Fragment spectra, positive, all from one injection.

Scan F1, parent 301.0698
83.0842	2
103.0296	2
105.0756	2
109.0252	2
109.0988	1
177.0075	2
177.0556	2
186.1257	2
203.0331	3 (C11H7O4+ (loss of C5H6O2))
205.0506	1
220.0948	2
257.0394	1
257.8301	2
258.0511	25
261.0901	2
265.1046	2
276.0541	2
284.0728	1
285.9759	2
286.0086	1
286.0458	33
286.1739	3
287.0545	2 (C15H11O6+ (loss of CH2))
288.0786	2
292.1292	2
299.0426	2
299.0879	3
301.0686	100 (precursor)
-> Ion formula C16H13O6+; adduct and structure open. It comes off at 248 s.

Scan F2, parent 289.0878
81.0311	3 (C3H6NaO+)
85.0266	1
93.0441	1
125.0038	1
127.0353	15 (C4H8NaO3+ (loss of C6H10O5))
128.0694	2
142.9992	1
144.0259	1
168.0200	1
170.9640	1
185.0397	10 (C6H10NaO5+ (loss of C4H8O3))
187.0161	1
191.0205	1
203.0132	1 (C5H8NaO7+ (loss of C5H10O))
203.0511	16 (C6H12NaO6+ (loss of C4H6O2))
204.0596	1
215.1342	1
215.9723	1
223.0354	1
231.0314	1
238.9697	1
243.0697	1
243.1054	1
244.0774	1
254.9451	1
270.0973	1
287.1136	1
289.0882	100 (precursor)
-> Ion C10H18NaO8+, likely [M+Na]+ of C10H18O8; structure open. It comes off at 35 s.
Structure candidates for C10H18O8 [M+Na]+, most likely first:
CC(C)(OC1OC(CO)C(O)C(O)C1O)C(=O)O: 46%
CC(C)(O)C(=O)OC1OC(CO)C(O)C(O)C1O (in silico): 4%
none of these: 50%

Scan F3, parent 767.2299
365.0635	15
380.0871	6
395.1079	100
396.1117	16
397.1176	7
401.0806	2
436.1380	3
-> Ion formula C40H40NaO14+; adduct and structure open. Class: Flavonoids. It comes off at 341 s.

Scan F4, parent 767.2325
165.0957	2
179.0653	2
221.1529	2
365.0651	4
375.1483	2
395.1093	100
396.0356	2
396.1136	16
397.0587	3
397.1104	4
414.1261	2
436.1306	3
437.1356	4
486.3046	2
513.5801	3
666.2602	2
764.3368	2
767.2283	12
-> Ion formula C40H40NaO14+; adduct and structure open. Class: Flavonoids. It comes off at 272 s.

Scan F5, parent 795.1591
145.0274	7 (C9H5O2+)
162.0221	4
177.0534	59 (C10H9O3+)
178.0567	8
179.0566	2
199.0342	15 (C10H8NaO3+)
233.0236	23 (C6H10NaO8+)
234.0292	3
259.1051	2
262.1136	5
279.1366	4
406.1585	4
408.1801	11
409.0049	3
409.0730	100
409.1794	4
410.0760	20
411.1179	2
443.0541	2
599.1110	5
599.6126	5
600.1143	2
-> Ion formula C32H36NaO22+; adduct and structure open. It comes off at 99 s.

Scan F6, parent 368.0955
85.0272	9 (C4H5O2+)
127.0397	5
131.0677	3
132.0416	4
145.0461	6
146.1013	2
147.0443	5
147.9590	2
152.0539	6 (C4H10NO5+)
160.0376	9 (C9H6NO2+)
170.1015	3
177.0484	3
178.0467	23
187.1327	3
188.0487	4
205.0697	4
206.0439	100 (C10H8NO4+ (loss of C6H10O5))
207.0173	2
207.0482	5
217.0463	6 (C12H9O4+ (loss of C4H9NO5))
231.0586	4
249.0580	5 (C9H13O8+ (loss of C7H5NO))
283.0042	3
293.0746	2
319.0780	2
352.1849	3
353.0876	6
368.0943	13 (precursor)
-> Ion C16H18NO9+, likely [M+H]+ of C16H17NO9; structure open. It comes off at 75 s.
Structure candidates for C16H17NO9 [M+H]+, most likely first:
Xanthurenate-8-O-glucoside, O=C(O)c1cc(O)c2cccc(OC3OC(CO)C(O)C(O)C3O)c2n1: 15%
none of these: 85%

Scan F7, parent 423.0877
109.0293	1
127.0377	1 (C6H7O3+)
145.0503	1
153.0510	1 (C6H10NaO3+)
175.0367	2
188.0678	2
211.1309	1
227.0478	1
242.1177	3
243.1170	1
260.1262	1
269.0396	1
271.0396	1 (C9H12NaO8+ (loss of C8H8O3))
337.0857	5 (C14H18NaO8+ (loss of C3H2O3))
379.0984	13 (C16H20NaO9+ (loss of CO2))
380.0977	2
381.1049	1
423.0884	100 (precursor)
-> Ion C17H20NaO11+, likely [M+Na]+ of C17H20O11; structure open. It comes off at 148 s.

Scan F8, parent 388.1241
85.0271	16 (C4H5O2+)
86.0967	6 (C5H12N+)
105.0175	19 (C3H5O4+)
117.0619	4
127.0371	20 (C6H7O3+)
136.0733	6 (C8H10NO+)
145.0491	16 (C6H9O4+)
147.0282	5 (C5H7O5+)
152.0694	29 (C8H10NO2+)
164.0691	5 (C9H10NO2+)
178.0850	8 (C10H12NO2+)
182.0809	100 (C9H12NO3+)
183.0807	10
189.0391	21 (C7H9O6+ (loss of C9H13NO4))
192.0966	9
206.0770	21
207.1373	17 (C13H19O2+ (loss of C3H3NO8))
208.1400	5
220.0884	8
225.1466	12 (C13H21O3+ (loss of C3HNO7))
231.0493	16 (C9H11O7+ (loss of C7H11NO3))
248.0914	81 (C13H14NO4+ (loss of C3H8O6))
249.0954	16
266.1004	8 (C13H16NO5+ (loss of C3H6O5))
308.1184	5
334.0913	14 (C16H16NO7+ (loss of 3 H2O))
352.0992	8 (C16H18NO8+ (loss of 2 H2O))
370.1141	6
-> Ion C16H22NO10+, likely [M+H]+ of C16H21NO10; structure open. It comes off at 126 s.

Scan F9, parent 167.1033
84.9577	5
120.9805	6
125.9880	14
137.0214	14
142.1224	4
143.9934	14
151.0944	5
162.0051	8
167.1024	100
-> No confident match or formula. It comes off at 132 s.

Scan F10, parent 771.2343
163.0578	9 (C6H11O5+)
298.0530	10
303.0456	56 (C15H11O7+)
313.0672	58 (C17H13O6+)
314.0663	10
315.1467	9
328.0549	13
341.1166	8 (C23H17O3+)
343.0805	75 (C18H15O7+)
344.0840	18
345.0836	13
353.1037	11 (C13H21O11+)
355.0606	10 (C15H15O10+)
367.0802	26 (C20H15O7+)
376.0733	9
381.1474	9 (C26H21O3+)
397.0877	21 (C21H17O8+)
409.0865	21 (C22H17O8+)
427.1022	24
445.1131	50
463.1293	29 (C15H27O16+)
464.1276	10
609.1471	11
609.1809	12
627.5925	9
753.2253	22
769.2338	10
771.2314	100 (precursor)
-> Ion C34H43O20+, likely [M+H]+ of C34H42O20; structure open. It comes off at 134 s.

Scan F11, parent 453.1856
85.0287	1
87.0802	1
109.0257	1
127.0387	3 (C6H7O3+)
134.0623	1
145.0521	1
147.0371	2
160.0742	28 (C10H10NO+)
161.0790	1
162.0817	1
163.0385	1 (C9H7O3+)
177.0524	3 (C10H9O3+)
184.0624	1
202.0836	6 (C12H12NO2+)
205.1315	9 (C12H17N2O+)
253.1298	1
304.1135	1
319.0443	1
322.1279	1
346.4202	1
364.1318	1
365.1463	1
408.1283	1
409.1947	2 (C20H29N2O7+ (loss of CO2))
410.2036	1
431.0791	1
451.0747	1
453.1852	100 (precursor)
-> Ion C21H29N2O9+, likely [M+H]+ of C21H28N2O9; structure open. It comes off at 78 s.
Structure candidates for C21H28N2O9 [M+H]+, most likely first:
CN(C)CCc1c[nH]c2ccc(OC3OC(COC(=O)CC(=O)O)C(O)C(O)C3O)cc12 (in silico): 12%
CN(C)CCc1c[nH]c2cccc(OC3OC(COC(=O)CC(=O)O)C(O)C(O)C3O)c12 (in silico): 6%
none of these: 82%

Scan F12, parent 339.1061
81.0319	4 (C5H5O+)
85.0252	5
87.0060	8 (C3H3O3+)
91.0532	97 (C7H7+)
97.0253	3
99.0438	7 (C5H7O2+)
100.0455	3
109.0267	15 (C6H5O2+)
127.0380	100 (C6H7O3+)
129.0180	3
129.0716	3
147.0261	6 (C5H7O5+ (loss of C11H12O3))
171.0793	3
173.0590	4
189.0316	4
199.0728	6 (C13H11O2+ (loss of C3H8O6))
212.0542	3
217.0881	6
231.0491	42 (C9H11O7+ (loss of C7H8O))
234.0346	3
263.0646	3
303.0856	4
304.0975	3
317.0616	5
321.0948	6 (C16H17O7+ (loss of H2O))
337.0995	21
337.1603	4
339.1071	7 (precursor)
-> Ion formula C16H19O8+; adduct and structure open. It comes off at 128 s.
Structure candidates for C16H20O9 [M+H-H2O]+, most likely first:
O=C(O)CC(=O)OCC1OC(OCc2ccccc2)C(O)C(O)C1O: 30%
none of these: 70%

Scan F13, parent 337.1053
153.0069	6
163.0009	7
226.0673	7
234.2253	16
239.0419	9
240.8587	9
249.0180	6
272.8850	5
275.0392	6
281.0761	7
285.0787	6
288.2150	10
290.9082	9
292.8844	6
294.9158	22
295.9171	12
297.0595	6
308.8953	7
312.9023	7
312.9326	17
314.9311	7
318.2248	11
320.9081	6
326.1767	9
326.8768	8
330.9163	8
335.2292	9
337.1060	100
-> Unassigned. It comes off at 299 s.

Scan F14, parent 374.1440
85.0271	96 (C4H5O2+)
91.0527	46 (C7H7+)
97.0269	25 (C5H5O2+)
105.0162	81 (C3H5O4+)
127.0367	62 (C6H7O3+)
144.0335	13
145.0462	54
146.0570	18
159.0289	28
177.0529	18 (C10H9O3+ (loss of C6H15NO6))
189.0328	21
193.0584	13
199.0732	13 (C13H11O2+ (loss of C3H13NO7))
217.0886	13
231.0470	53 (C9H11O7+ (loss of C7H13NO2))
237.0194	15
249.0567	70 (C9H13O8+ (loss of C7H11NO))
258.0291	14
275.0651	14
303.0884	18
309.0683	20
321.0904	22
327.0724	27
327.1618	13
328.0732	13
339.0725	12
339.1057	32 (C16H19O8+ (loss of H2O + NH3))
374.1424	100 (precursor)
-> Ion formula C16H24NO9+; adduct and structure open. It comes off at 128 s.

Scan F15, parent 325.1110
85.0277	35 (C4H5O2+)
87.0068	17 (C3H3O3+)
91.0427	7
97.0284	14 (C5H5O2+)
99.0454	12
105.0167	70 (C3H5O4+)
109.0283	11 (C6H5O2+)
123.0270	6 (C3H7O5+)
127.0372	100 (C6H7O3+ (loss of C6H14O7))
131.0707	6
145.0478	52 (C6H9O4+ (loss of C6H12O6))
149.0326	6
159.0296	19
167.0723	9
177.0373	6 (C6H9O6+ (loss of C6H12O4))
182.0818	7
185.0809	19
189.0390	14 (C7H9O6+ (loss of C5H12O4))
201.0305	10
213.0372	22 (C9H9O6+ (loss of C3H12O4))
231.0517	39
232.0479	7
241.0469	9
249.0607	31
274.0586	9
282.0854	7
289.0883	6 (C12H17O8+ (loss of 2 H2O))
323.2142	10
-> Ion formula C12H21O10+; adduct and structure open. It comes off at 63 s.

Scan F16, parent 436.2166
79.0543	27 (C6H7+)
81.0679	15 (C6H9+)
85.0272	46 (C4H5O2+)
93.0709	58
99.0440	14 (C5H7O2+)
105.0174	37 (C3H5O4+)
107.0837	51 (C8H11+)
109.0274	23 (C6H5O2+)
127.0372	51 (C6H7O3+)
135.1157	100 (C10H15+)
136.1142	31
145.0486	74 (C6H9O4+)
147.0285	12 (C5H7O5+)
153.1236	15
159.0309	29
169.1211	18 (C10H17O2+)
171.0291	16
231.0473	65 (C9H11O7+)
249.0594	20 (C9H13O8+ (loss of C10H21NO2))
258.1124	80
269.0982	12
276.1229	45
345.1140	14
365.1534	17 (C19H25O7+ (loss of H9NO3))
383.1712	22
397.1819	28
434.1544	22
436.2190	28 (precursor)
-> Ion formula C19H34NO10+; adduct and structure open. It comes off at 155 s.

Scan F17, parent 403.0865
81.0322	9 (C5H5O+)
85.0266	25 (C4H5O2+)
93.0695	15 (C7H9+)
97.0277	12 (C5H5O2+)
99.0435	9 (C5H7O2+)
105.0183	36 (C3H5O4+)
109.0269	14 (C6H5O2+)
127.0373	64 (C6H7O3+)
129.0689	5 (C10H9+)
137.0224	13 (C7H5O3+)
137.0574	16 (C8H9O2+)
145.0479	100 (C6H9O4+)
146.0511	13
155.0321	7 (C7H7O4+)
159.0287	26 (C6H7O5+)
175.1078	5
177.0534	55 (C10H9O3+)
179.0706	5
179.1073	5
189.0330	10
193.1216	5 (C12H17O2+)
203.0987	5
213.0394	8 (C9H9O6+ (loss of C7H10O6))
221.1185	11
231.0473	43 (C9H11O7+ (loss of C7H8O5))
239.1265	61
240.1292	14
249.0591	22 (C9H13O8+ (loss of C7H6O4))
-> Ion C16H19O12+, likely [M+H]+ of C16H18O12; structure open. It comes off at 94 s.

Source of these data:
Species: Citrus sinensis
Instrument: maXis 4G
Preparation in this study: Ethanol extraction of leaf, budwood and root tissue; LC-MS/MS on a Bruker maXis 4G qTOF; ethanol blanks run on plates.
Setting: orchard grove
Health: Sick
Disease rating: 3.5
Genotype: rootstock Sour Orange
Material: Roots
Extract: ethanol
Strain: Parson Brown scion
Study: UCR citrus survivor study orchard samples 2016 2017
